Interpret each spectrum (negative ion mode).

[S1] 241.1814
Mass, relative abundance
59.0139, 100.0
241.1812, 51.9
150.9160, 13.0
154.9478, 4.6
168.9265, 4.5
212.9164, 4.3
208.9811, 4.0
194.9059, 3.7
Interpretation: Likely formula C14H26O3 ([M-H]-, ion C14H25O3-). Elutes at 516 s. CE 40.
Peak assignments: 59.0139 C2H3O2-; 241.1812 C14H25O3- precursor

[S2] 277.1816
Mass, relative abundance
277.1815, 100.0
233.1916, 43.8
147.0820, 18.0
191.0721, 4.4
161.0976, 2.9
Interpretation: Likely formula C17H26O3 ([M-H]-, ion C17H25O3-). Elutes at 539 s. CE 40.
Peak assignments: 147.0820 C10H11O-; 161.0976 C11H13O-; 191.0721 C11H11O3- loss of C6H14; 233.1916 C16H25O- loss of CO2; 277.1815 C17H25O3- precursor

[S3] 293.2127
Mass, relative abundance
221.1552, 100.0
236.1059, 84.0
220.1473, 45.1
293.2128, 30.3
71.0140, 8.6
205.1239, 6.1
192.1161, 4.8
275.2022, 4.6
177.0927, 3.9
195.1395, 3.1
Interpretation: Likely formula C18H30O3 ([M-H]-, ion C18H29O3-). Elutes at 521 s. CE 40.
Peak assignments: 71.0140 C3H3O2-; 205.1239 C13H17O2- loss of C5H12O; 220.1473 C14H20O2-•; 221.1552 C14H21O2- loss of C4H8O; 275.2022 C18H27O2- loss of H2O; 293.2128 C18H29O3- precursor

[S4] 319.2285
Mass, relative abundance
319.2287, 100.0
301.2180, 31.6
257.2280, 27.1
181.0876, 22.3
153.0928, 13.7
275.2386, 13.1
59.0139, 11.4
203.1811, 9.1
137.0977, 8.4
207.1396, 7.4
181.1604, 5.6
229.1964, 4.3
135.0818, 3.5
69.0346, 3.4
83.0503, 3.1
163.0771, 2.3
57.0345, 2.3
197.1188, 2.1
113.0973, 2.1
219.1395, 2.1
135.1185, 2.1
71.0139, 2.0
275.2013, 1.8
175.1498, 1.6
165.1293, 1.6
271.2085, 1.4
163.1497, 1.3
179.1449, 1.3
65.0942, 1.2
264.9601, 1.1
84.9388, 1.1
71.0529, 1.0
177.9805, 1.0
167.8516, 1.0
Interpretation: The ion is C20H31O3-. Elutes at 538 s. CE 40.
Peak assignments: 57.0345 C3H5O-; 59.0139 C2H3O2-; 69.0346 C4H5O-; 71.0139 C3H3O2-; 83.0503 C5H7O-; 113.0973 C7H13O-; 135.0818 C9H11O-; 135.1185 C10H15-; 137.0977 C9H13O-; 153.0928 C9H13O2-; 163.0771 C10H11O2-; 163.1497 C12H19-; 165.1293 C11H17O-; 175.1498 C13H19-; 179.1449 C12H19O-; 181.0876 C10H13O3-; 181.1604 C12H21O-; 197.1188 C11H17O3-; 203.1811 C15H23-; 207.1396 C13H19O2-; 219.1395 C14H19O2-; 229.1964 C17H25- loss of C3H6O3; 257.2280 C19H29- loss of CH2O3; 271.2085 C19H27O- loss of CH4O2; 275.2386 C19H31O- loss of CO2; 301.2180 C20H29O2- loss of H2O; 319.2287 C20H31O3- precursor

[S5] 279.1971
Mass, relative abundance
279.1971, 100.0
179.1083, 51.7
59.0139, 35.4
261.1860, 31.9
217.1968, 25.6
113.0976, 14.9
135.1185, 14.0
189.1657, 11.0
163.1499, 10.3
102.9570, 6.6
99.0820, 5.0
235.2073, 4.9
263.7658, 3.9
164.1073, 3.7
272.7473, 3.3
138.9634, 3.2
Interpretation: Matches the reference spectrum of FA 17:3;O: C17H28O3, ion [M-H]-. The places of the oxygens and of any double bond are not determined. Elutes at 509 s. CE 40.
Peak assignments: 59.0139 C2H3O2-; 113.0976 C7H13O-; 135.1185 C10H15-; 163.1499 C12H19-; 179.1083 C11H15O2-; 189.1657 C14H21- loss of C3H6O3; 217.1968 C16H25- loss of CH2O3; 235.2073 C16H27O- loss of CO2; 261.1860 C17H25O2- loss of H2O; 279.1971 C17H27O3- precursor

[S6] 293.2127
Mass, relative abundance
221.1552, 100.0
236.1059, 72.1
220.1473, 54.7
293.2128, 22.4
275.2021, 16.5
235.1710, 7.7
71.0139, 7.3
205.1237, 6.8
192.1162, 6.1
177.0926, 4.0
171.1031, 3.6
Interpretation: Likely formula C18H30O3 ([M-H]-, ion C18H29O3-). Elutes at 518 s. CE 40.
Peak assignments: 71.0139 C3H3O2-; 205.1237 C13H17O2- loss of C5H12O; 220.1473 C14H20O2-•; 221.1552 C14H21O2- loss of C4H8O; 235.1710 C15H23O2- loss of C3H6O; 275.2021 C18H27O2- loss of H2O; 293.2128 C18H29O3- precursor

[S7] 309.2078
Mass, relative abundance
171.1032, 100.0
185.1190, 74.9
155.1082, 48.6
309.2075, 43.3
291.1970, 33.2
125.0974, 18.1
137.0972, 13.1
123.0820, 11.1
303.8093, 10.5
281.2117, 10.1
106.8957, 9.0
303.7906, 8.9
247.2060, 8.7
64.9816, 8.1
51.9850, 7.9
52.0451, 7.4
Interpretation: The ion is C18H29O4-. Elutes at 510 s. CE 40.
Peak assignments: 123.0820 C8H11O-; 125.0974 C8H13O-; 137.0972 C9H13O-; 155.1082 C9H15O2-; 171.1032 C9H15O3-; 185.1190 C10H17O3-; 291.1970 C18H27O3- loss of H2O; 309.2075 C18H29O4- precursor

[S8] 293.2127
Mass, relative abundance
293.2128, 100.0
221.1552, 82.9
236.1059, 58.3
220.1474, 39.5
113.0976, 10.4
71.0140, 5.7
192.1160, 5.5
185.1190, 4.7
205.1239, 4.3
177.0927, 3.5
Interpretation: Likely formula C18H30O3 ([M-H]-, ion C18H29O3-). Elutes at 533 s. CE 40.
Peak assignments: 71.0140 C3H3O2-; 113.0976 C7H13O-; 177.0927 C11H13O2-; 185.1190 C10H17O3-; 205.1239 C13H17O2- loss of C5H12O; 220.1474 C14H20O2-•; 221.1552 C14H21O2- loss of C4H8O; 293.2128 C18H29O3- precursor

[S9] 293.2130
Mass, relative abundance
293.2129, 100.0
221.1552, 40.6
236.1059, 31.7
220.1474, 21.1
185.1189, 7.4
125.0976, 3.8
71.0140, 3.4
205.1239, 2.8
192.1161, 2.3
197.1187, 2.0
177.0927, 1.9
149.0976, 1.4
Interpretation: Likely formula C18H30O3 ([M-H]-, ion C18H29O3-). Elutes at 537 s. CE 40.
Peak assignments: 71.0140 C3H3O2-; 125.0976 C8H13O-; 177.0927 C11H13O2-; 185.1189 C10H17O3-; 197.1187 C11H17O3- loss of C7H12; 205.1239 C13H17O2- loss of C5H12O; 220.1474 C14H20O2-•; 221.1552 C14H21O2- loss of C4H8O; 293.2129 C18H29O3- precursor

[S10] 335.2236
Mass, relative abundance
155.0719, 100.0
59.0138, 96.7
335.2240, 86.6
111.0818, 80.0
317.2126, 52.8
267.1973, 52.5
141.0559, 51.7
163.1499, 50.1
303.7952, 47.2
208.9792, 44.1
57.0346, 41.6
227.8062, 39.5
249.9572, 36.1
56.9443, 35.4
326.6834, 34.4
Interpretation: The ion is C20H31O4-. Elutes at 533 s. CE 40.
Peak assignments: 57.0346 C3H5O-; 59.0138 C2H3O2-; 111.0818 C7H11O-; 141.0559 C7H9O3-; 155.0719 C8H11O3-; 163.1499 C12H19-; 267.1973 C16H27O3- loss of C4H4O; 317.2126 C20H29O3- loss of H2O; 335.2240 C20H31O4- precursor

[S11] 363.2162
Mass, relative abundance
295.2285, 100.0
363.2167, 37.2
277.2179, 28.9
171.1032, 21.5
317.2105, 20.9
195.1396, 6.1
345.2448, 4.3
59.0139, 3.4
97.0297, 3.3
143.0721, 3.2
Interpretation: The ion is C19H32NaO5-. Another ion of the same compound would help confirm this. Elutes at 539 s. CE 40.
Peak assignments: 171.1032 C9H15O3-; 195.1396 C12H19O2-; 277.2179 C18H29O2- loss of CH3NaO3; 295.2285 C18H31O3- loss of CHNaO2; 317.2105 C18H30NaO3- loss of CH2O2; 363.2167 C19H32NaO5- precursor

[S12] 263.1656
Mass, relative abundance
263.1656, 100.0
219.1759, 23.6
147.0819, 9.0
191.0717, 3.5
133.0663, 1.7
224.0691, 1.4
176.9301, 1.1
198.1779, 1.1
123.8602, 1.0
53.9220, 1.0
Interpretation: Likely formula C16H24O3 ([M-H]-, ion C16H23O3-). Elutes at 514 s. CE 40.
Peak assignments: 133.0663 C9H9O-; 147.0819 C10H11O-; 191.0717 C11H11O3- loss of C5H12; 219.1759 C15H23O- loss of CO2; 263.1656 C16H23O3- precursor
Candidates for C16H24O3 [M-H]-, with the chance of each: Cc1cc(C(C)(C)CC(C)(C)C)cc(C(=O)O)c1O: 0.13; other: 0.87

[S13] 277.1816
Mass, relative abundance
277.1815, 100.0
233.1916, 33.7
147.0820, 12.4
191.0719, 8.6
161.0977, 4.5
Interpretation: The ion is C17H25O3-. May be an in-source fragment. Elutes at 531 s. CE 40.
Peak assignments: 147.0820 C10H11O-; 161.0977 C11H13O-; 191.0719 C11H11O3- loss of C6H14; 233.1916 C16H25O- loss of CO2; 277.1815 C17H25O3- precursor

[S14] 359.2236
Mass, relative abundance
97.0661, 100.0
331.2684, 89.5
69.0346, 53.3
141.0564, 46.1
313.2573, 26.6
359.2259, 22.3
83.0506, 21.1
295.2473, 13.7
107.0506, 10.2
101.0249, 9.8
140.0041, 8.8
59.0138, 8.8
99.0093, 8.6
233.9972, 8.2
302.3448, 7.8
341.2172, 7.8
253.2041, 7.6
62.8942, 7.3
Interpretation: The ion is C22H31O4-. Another ion of the same compound would help confirm this. Elutes at 539 s. CE 40.
Peak assignments: 59.0138 C2H3O2-; 69.0346 C4H5O-; 83.0506 C5H7O-; 97.0661 C6H9O-; 99.0093 C4H3O3-; 101.0249 C4H5O3-; 107.0506 C7H7O-; 141.0564 C7H9O3-; 359.2259 C22H31O4- precursor

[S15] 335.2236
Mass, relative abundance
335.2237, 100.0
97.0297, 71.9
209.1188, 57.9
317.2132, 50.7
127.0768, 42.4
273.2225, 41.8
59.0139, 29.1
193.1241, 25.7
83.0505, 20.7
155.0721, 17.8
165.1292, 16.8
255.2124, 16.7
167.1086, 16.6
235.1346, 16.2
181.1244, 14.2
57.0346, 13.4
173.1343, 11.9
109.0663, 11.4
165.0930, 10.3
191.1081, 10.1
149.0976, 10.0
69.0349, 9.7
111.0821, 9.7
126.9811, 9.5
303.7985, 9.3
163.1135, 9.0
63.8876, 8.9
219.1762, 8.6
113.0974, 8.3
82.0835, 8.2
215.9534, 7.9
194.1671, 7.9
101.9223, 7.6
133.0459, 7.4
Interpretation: The ion is C20H31O4-. Elutes at 514 s. CE 40.
Peak assignments: 57.0346 C3H5O-; 59.0139 C2H3O2-; 69.0349 C4H5O-; 83.0505 C5H7O-; 97.0297 C5H5O2-; 109.0663 C7H9O-; 111.0821 C7H11O-; 113.0974 C7H13O-; 127.0768 C7H11O2-; 149.0976 C10H13O-; 155.0721 C8H11O3-; 163.1135 C11H15O-; 165.0930 C10H13O2-; 165.1292 C11H17O-; 167.1086 C10H15O2-; 173.1343 C13H17-; 181.1244 C11H17O2-; 191.1081 C12H15O2-; 193.1241 C12H17O2-; 209.1188 C12H17O3-; 219.1762 C15H23O-; 235.1346 C14H19O3-; 255.2124 C19H27- loss of CH4O4; 273.2225 C19H29O- loss of CH2O3; 317.2132 C20H29O3- loss of H2O; 335.2237 C20H31O4- precursor

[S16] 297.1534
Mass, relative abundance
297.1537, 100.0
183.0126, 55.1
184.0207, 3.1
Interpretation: Likely formula C16H26O3S ([M-H]-, ion C16H25O3S-). Elutes at 539 s. CE 40.
Peak assignments: 183.0126 C8H7O3S-; 297.1537 C16H25O3S- precursor
Candidates for C16H26O3S [M-H]-, with the chance of each: 4-decan-3-ylbenzenesulfonic acid, CCCCCCCC(CC)c1ccc(S(=O)(=O)O)cc1: 0.19; 4-decan-2-ylbenzenesulfonic acid, CCCCCCCCC(C)c1ccc(S(=O)(=O)O)cc1: 0.07; 4-decylbenzenesulfonic acid, CCCCCCCCCCc1ccc(S(=O)(=O)O)cc1: 0.05; 4-decan-5-ylbenzenesulfonic acid, CCCCCC(CCCC)c1ccc(S(=O)(=O)O)cc1: 0.04; C10-LAS, CCCCCCC(CCC)c1ccc(S(=O)(=O)O)cc1: 0.04; other: 0.61

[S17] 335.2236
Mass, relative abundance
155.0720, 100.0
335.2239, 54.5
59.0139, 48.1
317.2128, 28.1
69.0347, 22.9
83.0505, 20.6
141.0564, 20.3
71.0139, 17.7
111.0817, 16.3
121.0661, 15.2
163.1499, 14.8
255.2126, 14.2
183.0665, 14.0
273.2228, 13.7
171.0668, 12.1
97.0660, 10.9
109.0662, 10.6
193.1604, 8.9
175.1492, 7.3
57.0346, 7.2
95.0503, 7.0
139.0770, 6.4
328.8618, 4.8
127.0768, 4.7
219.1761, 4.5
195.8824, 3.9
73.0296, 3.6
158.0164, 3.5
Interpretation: The ion is C20H31O4-. Likely class: Fatty Acyls. Elutes at 529 s. CE 40.
Peak assignments: 57.0346 C3H5O-; 59.0139 C2H3O2-; 69.0347 C4H5O-; 71.0139 C3H3O2-; 83.0505 C5H7O-; 95.0503 C6H7O-; 97.0660 C6H9O-; 109.0662 C7H9O-; 111.0817 C7H11O-; 121.0661 C8H9O-; 127.0768 C7H11O2-; 139.0770 C8H11O2-; 141.0564 C7H9O3-; 155.0720 C8H11O3-; 163.1499 C12H19-; 171.0668 C8H11O4-; 175.1492 C13H19-; 183.0665 C9H11O4-; 193.1604 C13H21O-; 219.1761 C15H23O-; 255.2126 C19H27- loss of CH4O4; 273.2228 C19H29O- loss of CH2O3; 317.2128 C20H29O3- loss of H2O; 335.2239 C20H31O4- precursor

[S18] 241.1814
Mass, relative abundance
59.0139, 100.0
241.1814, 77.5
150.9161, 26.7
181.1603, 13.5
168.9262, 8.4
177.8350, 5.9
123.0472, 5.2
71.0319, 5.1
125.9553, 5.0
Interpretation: The ion is C14H25O3-. Elutes at 525 s. CE 40.
Peak assignments: 59.0139 C2H3O2-; 181.1603 C12H21O- loss of C2H4O2; 241.1814 C14H25O3- precursor

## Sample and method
Organism: Homo sapiens
Instrument: Thermo Q Exactive HF-X Orbitrap
Material: monocytes (cultured cells)
Treatment: untreated control
Method: reversed phase C18, negative mode
Run details: sample source: Cultured cells; chromatography: Reversed phase; ACQUITY UPLC BEH C18 (100 x 2.1mm,1.7um)
Data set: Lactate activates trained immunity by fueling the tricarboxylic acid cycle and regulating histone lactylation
